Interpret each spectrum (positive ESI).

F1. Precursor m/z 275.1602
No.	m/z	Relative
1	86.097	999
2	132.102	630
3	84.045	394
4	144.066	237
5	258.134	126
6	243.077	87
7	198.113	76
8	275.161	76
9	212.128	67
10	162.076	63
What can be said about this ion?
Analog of gamma-Glutamylleucine (CC(C)CC(N=C(O)CCC(N)C(=O)O)C(=O)O); mass difference +14.0157, +CH2. So [M+H]+ of C12H22N2O5. Most simply one more CH2 (methylated form or homolog), position undetermined. The link is tentative. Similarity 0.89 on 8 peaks. tR 180 s.
Peak assignments: 275.161 = C12H23N2O5+ (precursor); 258.134 = C12H20NO5+; 212.128 = C11H18NO3+; 198.113 = C10H16NO3+; 144.066 = C6H10NO3+; 132.102 = C6H14NO2+; 86.097 = C5H12N+; 84.045 = C4H6NO+

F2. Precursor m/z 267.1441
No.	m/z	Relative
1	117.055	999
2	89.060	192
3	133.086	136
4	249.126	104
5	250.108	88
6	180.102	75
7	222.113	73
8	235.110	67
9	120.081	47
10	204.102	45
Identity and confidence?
Likely formula C11H22O7 ([M+H]+, ion C11H23O7+). Likely class: Carboxylic acids and derivatives. tR 198 s.
Peak assignments: 133.086 = C6H13O3+; 117.055 = C5H9O3+; 89.060 = C4H9O2+
Chance of each structure for C11H22O7 [M+H]+: COC(=O)COCCOCCOCCOCCO: 0.22; something else: 0.78

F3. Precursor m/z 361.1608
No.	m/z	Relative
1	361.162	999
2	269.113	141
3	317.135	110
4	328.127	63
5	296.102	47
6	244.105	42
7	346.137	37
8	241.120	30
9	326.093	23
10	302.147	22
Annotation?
Likely formula C15H24N2O8 ([M+H]+, ion C15H25N2O8+). Likely class: Carboxylic acids and derivatives. tR 49 s.
Peak assignments: 361.162 = C15H25N2O8+ (precursor); 346.137 = C14H22N2O8+•; 328.127 = C14H20N2O7+•; 317.135 = C13H21N2O7+; 302.147 = C13H22N2O6+•; 269.113 = C12H17N2O5+
Chance of each structure for C15H24N2O8 [M+H]+: COC1=C(NC(C(=O)O)C(C)O)CC(O)(CO)CC1=NC=C(O)CO (in silico): 0.06; COC1=C(NCC(C)=O)CC(O)(CO)C(O)C1=NC(C(=O)O)C(C)O: 0.04; something else: 0.90

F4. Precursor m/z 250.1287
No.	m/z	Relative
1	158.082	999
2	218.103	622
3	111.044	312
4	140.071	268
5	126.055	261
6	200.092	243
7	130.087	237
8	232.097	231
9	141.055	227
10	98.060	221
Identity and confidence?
Likely formula C10H19NO6 ([M+H]+, ion C10H20NO6+). Likely class: Organooxygen compounds. tR 88 s.
Peak assignments: 218.103 = C9H16NO5+; 200.092 = C9H14NO4+; 158.082 = C7H12NO3+; 141.055 = C7H9O3+; 140.071 = C7H10NO2+; 130.087 = C6H12NO2+; 126.055 = C6H8NO2+; 111.044 = C6H7O2+; 98.060 = C5H8NO+

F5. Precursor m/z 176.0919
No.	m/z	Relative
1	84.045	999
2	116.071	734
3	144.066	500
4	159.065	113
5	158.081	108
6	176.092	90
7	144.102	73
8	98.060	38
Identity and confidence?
The ion is C7H14NO4+. Likely class: Carboxylic acids and derivatives. tR 58 s.
Peak assignments: 176.092 = C7H14NO4+ (precursor); 159.065 = C7H11O4+; 158.081 = C7H12NO3+; 144.066 = C6H10NO3+; 116.071 = C5H10NO2+; 84.045 = C4H6NO+

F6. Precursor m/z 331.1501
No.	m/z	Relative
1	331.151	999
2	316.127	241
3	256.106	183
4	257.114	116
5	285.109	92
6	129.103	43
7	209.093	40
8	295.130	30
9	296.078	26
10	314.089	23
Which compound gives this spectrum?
Likely formula C14H22N2O7 ([M+H]+, ion C14H23N2O7+). Likely class: Carboxylic acids and derivatives. tR 62 s.
Peak assignments: 331.151 = C14H23N2O7+ (precursor); 316.127 = C13H20N2O7+•; 295.130 = C14H19N2O5+; 285.109 = C12H17N2O6+; 257.114 = C11H17N2O5+; 256.106 = C11H16N2O5+•; 209.093 = C10H13N2O3+; 129.103 = C6H13N2O+

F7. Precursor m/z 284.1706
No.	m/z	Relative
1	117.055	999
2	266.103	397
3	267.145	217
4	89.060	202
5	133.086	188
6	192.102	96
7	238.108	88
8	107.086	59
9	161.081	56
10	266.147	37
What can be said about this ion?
Likely formula C11H22O7 ([M+NH4]+, ion C11H26NO7+). Likely class: Carboxylic acids and derivatives. tR 187 s.
Peak assignments: 267.145 = C11H23O7+; 133.086 = C6H13O3+; 117.055 = C5H9O3+; 107.086 = C8H11+; 89.060 = C4H9O2+

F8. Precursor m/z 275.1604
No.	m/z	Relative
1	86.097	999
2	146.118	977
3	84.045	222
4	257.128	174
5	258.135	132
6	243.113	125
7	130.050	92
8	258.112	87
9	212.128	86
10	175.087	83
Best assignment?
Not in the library, but it fragments like gamma-Glutamylleucine (CC(C)CC(N=C(O)CCC(N)C(=O)O)C(=O)O) offset by +14.0157 = +CH2. Likely C12H22N2O5, observed as [M+H]+. The link is tentative. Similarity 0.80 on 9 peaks. tR 221 s.
Peak assignments: 258.135 = C12H20NO5+; 212.128 = C11H18NO3+; 146.118 = C7H16NO2+; 130.050 = C5H8NO3+; 86.097 = C5H12N+; 84.045 = C4H6NO+

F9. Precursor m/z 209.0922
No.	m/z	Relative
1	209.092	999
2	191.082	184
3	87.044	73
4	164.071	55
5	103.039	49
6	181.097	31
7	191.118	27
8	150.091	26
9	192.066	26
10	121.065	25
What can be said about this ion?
The ion is C10H13N2O3+. tR 100 s.
Peak assignments: 209.092 = C10H13N2O3+ (precursor); 192.066 = C10H10NO3+; 191.082 = C10H11N2O2+; 181.097 = C9H13N2O2+; 164.071 = C9H10NO2+; 150.091 = C9H12NO+; 121.065 = C8H9O+; 103.039 = C4H7O3+; 87.044 = C4H7O2+

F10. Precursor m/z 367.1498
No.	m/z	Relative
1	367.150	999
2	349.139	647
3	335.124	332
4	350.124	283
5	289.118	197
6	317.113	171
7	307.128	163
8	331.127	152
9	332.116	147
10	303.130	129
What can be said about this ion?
The ion is C17H23N2O7+. tR 181 s.
Peak assignments: 367.150 = C17H23N2O7+ (precursor); 350.124 = C17H20NO7+; 349.139 = C17H21N2O6+; 335.124 = C16H19N2O6+; 317.113 = C16H17N2O5+; 289.118 = C15H17N2O4+

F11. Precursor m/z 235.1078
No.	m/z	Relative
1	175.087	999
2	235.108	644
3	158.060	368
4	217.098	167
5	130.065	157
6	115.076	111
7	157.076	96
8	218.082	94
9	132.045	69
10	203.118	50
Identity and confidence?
The ion is C12H15N2O3+. tR 170 s.
Peak assignments: 235.108 = C12H15N2O3+ (precursor); 218.082 = C12H12NO3+; 217.098 = C12H13N2O2+; 175.087 = C10H11N2O+; 158.060 = C10H8NO+; 157.076 = C10H9N2+; 132.045 = C8H6NO+; 130.065 = C9H8N+; 115.076 = C6H11O2+

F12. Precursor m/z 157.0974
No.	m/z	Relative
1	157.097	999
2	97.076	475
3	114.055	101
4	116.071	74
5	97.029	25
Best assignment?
The ion is C7H13N2O2+. tR 55 s.
Peak assignments: 157.097 = C7H13N2O2+ (precursor); 116.071 = C5H10NO2+; 114.055 = C5H8NO2+; 97.076 = C5H9N2+; 97.029 = C5H5O2+

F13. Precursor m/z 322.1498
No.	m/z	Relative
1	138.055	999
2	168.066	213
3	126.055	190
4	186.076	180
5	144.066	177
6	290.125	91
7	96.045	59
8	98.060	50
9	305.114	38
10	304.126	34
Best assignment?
Likely formula C13H23NO8 ([M+H]+, ion C13H24NO8+). Likely class: Organooxygen compounds. tR 124 s.
Peak assignments: 186.076 = C8H12NO4+; 168.066 = C8H10NO3+; 144.066 = C6H10NO3+; 138.055 = C7H8NO2+; 126.055 = C6H8NO2+; 98.060 = C5H8NO+; 96.045 = C5H6NO+
Chance of each structure for C13H23NO8 [M+H]+: COC(=O)C(C)OC1C(O)C(CO)OC(OC)C1NC(C)=O: 0.30; CC(=O)NC1C(OCCCCC(=O)O)OC(CO)C(O)C1O: 0.03; something else: 0.67

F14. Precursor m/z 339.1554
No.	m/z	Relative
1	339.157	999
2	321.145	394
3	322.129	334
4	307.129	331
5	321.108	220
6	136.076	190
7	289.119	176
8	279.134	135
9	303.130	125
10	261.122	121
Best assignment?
The ion is C16H23N2O6+. tR 188 s.
Peak assignments: 339.157 = C16H23N2O6+ (precursor); 322.129 = C16H20NO6+; 321.145 = C16H21N2O5+; 307.129 = C15H19N2O5+; 289.119 = C15H17N2O4+; 279.134 = C14H19N2O4+; 136.076 = C8H10NO+

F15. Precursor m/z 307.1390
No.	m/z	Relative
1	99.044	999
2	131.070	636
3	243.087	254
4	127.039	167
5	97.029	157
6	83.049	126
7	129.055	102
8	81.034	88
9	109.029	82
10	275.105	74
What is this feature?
The ion is C13H23O8+. tR 217 s.
Peak assignments: 243.087 = C11H15O6+; 131.070 = C6H11O3+; 129.055 = C6H9O3+; 127.039 = C6H7O3+; 109.029 = C6H5O2+; 99.044 = C5H7O2+; 97.029 = C5H5O2+; 83.049 = C5H7O+; 81.034 = C5H5O+

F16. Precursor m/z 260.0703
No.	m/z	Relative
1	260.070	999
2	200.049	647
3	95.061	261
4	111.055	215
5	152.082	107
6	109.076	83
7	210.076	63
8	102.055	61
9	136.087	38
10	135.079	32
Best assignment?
Likely formula C9H13N3O4S ([M+H]+, ion C9H14N3O4S+). tR 203 s.
Peak assignments: 260.070 = C9H14N3O4S+ (precursor); 200.049 = C7H10N3O2S+; 152.082 = C7H10N3O+; 136.087 = C7H10N3+; 111.055 = C5H7N2O+; 109.076 = C6H9N2+; 102.055 = C4H8NO2+; 95.061 = C5H7N2+

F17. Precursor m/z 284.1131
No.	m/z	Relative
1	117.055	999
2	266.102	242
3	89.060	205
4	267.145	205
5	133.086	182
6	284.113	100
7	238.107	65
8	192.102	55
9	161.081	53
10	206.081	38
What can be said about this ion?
The ion is C13H18NO6+. tR 187 s.
Peak assignments: 284.113 = C13H18NO6+ (precursor); 266.102 = C13H16NO5+; 238.107 = C12H16NO4+; 192.102 = C11H14NO2+; 161.081 = C7H13O4+; 133.086 = C6H13O3+; 117.055 = C5H9O3+; 89.060 = C4H9O2+

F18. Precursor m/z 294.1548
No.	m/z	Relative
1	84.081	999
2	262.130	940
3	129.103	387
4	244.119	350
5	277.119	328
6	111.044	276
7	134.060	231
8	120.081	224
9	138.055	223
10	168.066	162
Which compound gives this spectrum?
Likely formula C12H23NO7 ([M+H]+, ion C12H24NO7+). Likely class: Organooxygen compounds. tR 67 s.
Peak assignments: 262.130 = C11H20NO6+; 244.119 = C11H18NO5+; 138.055 = C7H8NO2+; 134.060 = C8H8NO+; 120.081 = C8H10N+; 111.044 = C6H7O2+; 84.081 = C5H10N+

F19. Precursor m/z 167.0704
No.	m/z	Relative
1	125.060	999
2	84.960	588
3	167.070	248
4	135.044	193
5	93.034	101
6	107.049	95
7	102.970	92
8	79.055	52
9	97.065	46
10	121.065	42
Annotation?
The ion is C9H11O3+. tR 143 s.
Peak assignments: 167.070 = C9H11O3+ (precursor); 135.044 = C8H7O2+; 125.060 = C7H9O2+; 121.065 = C8H9O+; 107.049 = C7H7O+; 97.065 = C6H9O+; 93.034 = C6H5O+; 79.055 = C6H7+

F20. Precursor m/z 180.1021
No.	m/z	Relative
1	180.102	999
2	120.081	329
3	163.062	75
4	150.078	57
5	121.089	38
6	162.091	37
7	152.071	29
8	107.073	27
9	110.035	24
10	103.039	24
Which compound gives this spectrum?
Likely formula C10H13NO2 ([M+H]+, ion C10H14NO2+). tR 56 s.
Peak assignments: 180.102 = C10H14NO2+ (precursor); 162.091 = C10H12NO+; 152.071 = C8H10NO2+; 121.089 = C8H11N+•; 120.081 = C8H10N+

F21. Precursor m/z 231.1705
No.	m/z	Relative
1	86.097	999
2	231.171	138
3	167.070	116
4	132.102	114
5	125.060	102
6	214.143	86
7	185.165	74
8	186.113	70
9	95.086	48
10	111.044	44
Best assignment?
Likely formula C11H22N2O3 ([M+H]+, ion C11H23N2O3+). tR 134 s.
Peak assignments: 231.171 = C11H23N2O3+ (precursor); 214.143 = C11H20NO3+; 186.113 = C9H16NO3+; 185.165 = C10H21N2O+; 132.102 = C6H14NO2+; 125.060 = C7H9O2+; 111.044 = C6H7O2+; 95.086 = C7H11+; 86.097 = C5H12N+

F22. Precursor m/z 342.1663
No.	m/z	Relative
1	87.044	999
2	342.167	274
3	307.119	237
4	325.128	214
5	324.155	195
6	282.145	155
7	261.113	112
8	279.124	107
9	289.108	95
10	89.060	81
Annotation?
Level 4: C15H23N3O6 | [M+H]+. tR 237 s.
Peak assignments: 342.167 = C15H24N3O6+ (precursor); 324.155 = C15H22N3O5+; 282.145 = C13H20N3O4+; 89.060 = C4H9O2+; 87.044 = C4H7O2+

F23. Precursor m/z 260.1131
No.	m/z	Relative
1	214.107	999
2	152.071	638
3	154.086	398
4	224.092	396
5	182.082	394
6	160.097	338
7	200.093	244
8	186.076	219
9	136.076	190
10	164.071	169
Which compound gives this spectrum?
No annotation. tR 64 s.

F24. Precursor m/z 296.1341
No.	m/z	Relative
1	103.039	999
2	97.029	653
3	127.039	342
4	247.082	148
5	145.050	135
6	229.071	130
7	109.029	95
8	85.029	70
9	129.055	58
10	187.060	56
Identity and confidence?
Likely formula C11H18O8 ([M+NH4]+, ion C11H22NO8+). tR 120 s.
Peak assignments: 247.082 = C10H15O7+; 229.071 = C10H13O6+; 187.060 = C8H11O5+; 145.050 = C6H9O4+; 129.055 = C6H9O3+; 127.039 = C6H7O3+; 109.029 = C6H5O2+; 103.039 = C4H7O3+; 97.029 = C5H5O2+; 85.029 = C4H5O2+

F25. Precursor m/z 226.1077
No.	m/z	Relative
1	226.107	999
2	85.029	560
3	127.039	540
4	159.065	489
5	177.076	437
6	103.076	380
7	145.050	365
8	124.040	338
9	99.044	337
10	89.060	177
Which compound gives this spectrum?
Best formula C11H15NO4 as [M+H]+; not identified further. tR 62 s.
Peak assignments: 226.107 = C11H16NO4+ (precursor); 159.065 = C7H11O4+; 145.050 = C6H9O4+; 127.039 = C6H7O3+; 124.040 = C6H6NO2+; 103.076 = C5H11O2+; 99.044 = C5H7O2+; 89.060 = C4H9O2+; 85.029 = C4H5O2+

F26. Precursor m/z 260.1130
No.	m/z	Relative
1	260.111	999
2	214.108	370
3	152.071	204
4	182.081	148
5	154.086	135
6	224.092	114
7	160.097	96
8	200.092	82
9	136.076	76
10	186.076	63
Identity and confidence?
No confident match or formula. tR 75 s.

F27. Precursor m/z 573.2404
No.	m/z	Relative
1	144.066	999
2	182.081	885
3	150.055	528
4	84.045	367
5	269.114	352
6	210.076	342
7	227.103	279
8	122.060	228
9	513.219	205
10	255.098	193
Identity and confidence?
The ion is C24H37N4O12+. Likely class: Carboxylic acids and derivatives. tR 237 s.
Peak assignments: 513.219 = C22H33N4O10+; 269.114 = C12H17N2O5+; 255.098 = C11H15N2O5+; 227.103 = C10H15N2O4+; 210.076 = C10H12NO4+; 182.081 = C9H12NO3+; 150.055 = C8H8NO2+; 144.066 = C6H10NO3+; 122.060 = C7H8NO+; 84.045 = C4H6NO+

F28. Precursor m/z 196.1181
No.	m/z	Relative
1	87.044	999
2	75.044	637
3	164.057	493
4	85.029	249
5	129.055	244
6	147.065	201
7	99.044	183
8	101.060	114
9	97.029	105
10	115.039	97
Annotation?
Likely formula C7H14O5 ([M+NH4]+, ion C7H18NO5+). Likely class: Organooxygen compounds. tR 58 s.
Peak assignments: 147.065 = C6H11O4+; 129.055 = C6H9O3+; 115.039 = C5H7O3+; 101.060 = C5H9O2+; 99.044 = C5H7O2+; 97.029 = C5H5O2+; 87.044 = C4H7O2+; 85.029 = C4H5O2+; 75.044 = C3H7O2+
Chance of each structure for C7H14O5 [M+NH4]+: 2-(dimethoxymethyl)oxolane-3,4-diol, COC(OC)C1OCC(O)C1O: 0.04; 5-(hydroxymethyl)-2,4-dimethoxyoxolan-3-ol, COC1OC(CO)C(OC)C1O: 0.03; 2-(hydroxymethyl)-4,5-dimethoxyoxolan-3-ol, COC1OC(CO)C(O)C1OC: 0.03; something else: 0.90

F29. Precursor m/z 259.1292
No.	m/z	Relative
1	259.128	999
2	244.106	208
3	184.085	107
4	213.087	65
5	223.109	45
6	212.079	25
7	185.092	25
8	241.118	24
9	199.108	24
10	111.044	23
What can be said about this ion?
The ion is C11H19N2O5+. tR 56 s.
Peak assignments: 259.128 = C11H19N2O5+ (precursor); 244.106 = C10H16N2O5+•; 241.118 = C11H17N2O4+; 213.087 = C9H13N2O4+; 212.079 = C9H12N2O4+•; 199.108 = C9H15N2O3+; 185.092 = C8H13N2O3+; 184.085 = C8H12N2O3+•; 111.044 = C6H7O2+

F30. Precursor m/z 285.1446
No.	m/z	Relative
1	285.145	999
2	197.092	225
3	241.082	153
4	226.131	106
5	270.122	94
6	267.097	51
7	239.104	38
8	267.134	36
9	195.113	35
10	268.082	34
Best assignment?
The ion is C13H21N2O5+. tR 77 s.
Peak assignments: 285.145 = C13H21N2O5+ (precursor); 270.122 = C12H18N2O5+•; 267.134 = C13H19N2O4+; 241.082 = C10H13N2O5+; 239.104 = C11H15N2O4+; 226.131 = C11H18N2O3+•; 197.092 = C9H13N2O3+; 195.113 = C10H15N2O2+

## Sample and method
Source given for the study: Ocean Environmental Samples
MS platform: Q Exactive
This injection: method: Q Exactive
Project: 220420 EcoHABMBARI0421 EnvMetabOrbi
